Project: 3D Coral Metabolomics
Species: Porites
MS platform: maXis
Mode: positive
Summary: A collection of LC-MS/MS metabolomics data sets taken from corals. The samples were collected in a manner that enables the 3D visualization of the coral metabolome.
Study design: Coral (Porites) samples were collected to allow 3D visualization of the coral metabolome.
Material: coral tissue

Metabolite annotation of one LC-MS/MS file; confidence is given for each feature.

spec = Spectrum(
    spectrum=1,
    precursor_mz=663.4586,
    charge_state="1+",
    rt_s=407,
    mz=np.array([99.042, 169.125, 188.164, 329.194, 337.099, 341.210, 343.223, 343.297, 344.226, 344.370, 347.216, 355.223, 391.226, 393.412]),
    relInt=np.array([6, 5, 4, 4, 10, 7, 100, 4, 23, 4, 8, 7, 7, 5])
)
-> Ion formula C40H64NaO6+; adduct and structure open. (p = 0.93).
Peak formulas, by exact mass: 393.412 = C27H53O+ | 391.226 = C24H32NaO3+ | 355.223 = C21H32NaO3+ | 343.223 = C20H32NaO3+ | 99.042 = C3H8NaO2+

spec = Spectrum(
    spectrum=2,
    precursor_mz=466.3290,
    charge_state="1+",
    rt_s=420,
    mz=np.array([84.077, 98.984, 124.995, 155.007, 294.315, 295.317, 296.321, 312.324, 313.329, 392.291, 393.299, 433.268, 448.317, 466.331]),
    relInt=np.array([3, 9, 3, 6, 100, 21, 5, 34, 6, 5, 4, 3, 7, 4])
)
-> Ion formula C23H49NO6P+; adduct and structure open. Likely class: Glycerophospholipids. (p = 1.00).
Peak formulas, by exact mass: 466.331 = precursor | 448.317 = C23H47NO5P+ | 392.291 = C20H43NO4P+ | 312.324 = C20H42NO+ | 294.315 = C20H40N+ | 98.984 = H4O4P+

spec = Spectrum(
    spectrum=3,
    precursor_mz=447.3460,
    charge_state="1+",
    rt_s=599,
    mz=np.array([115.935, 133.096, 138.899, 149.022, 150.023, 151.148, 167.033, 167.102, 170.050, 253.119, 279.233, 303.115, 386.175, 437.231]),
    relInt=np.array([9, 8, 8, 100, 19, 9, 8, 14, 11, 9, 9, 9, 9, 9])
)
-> Ion formula C28H47O4+; adduct and structure open. Likely class: Benzene and substituted derivatives. (p = 0.90).
Peak formulas, by exact mass: 279.233 = C18H31O2+ | 167.033 = C8H7O4+ | 151.148 = C11H19+ | 149.022 = C8H5O3+
Possible structures for C28H46O4 [M+H]+ (probability): Didecyl phthalate, CCCCCCCCCCOC(=O)c1ccccc1C(=O)OCCCCCCCCCC 11% | bis(2-propylheptyl) benzene-1,2-dicarboxylate, CCCCCC(CCC)COC(=O)c1ccccc1C(=O)OCC(CCC)CCCCC 6% | something else 83%
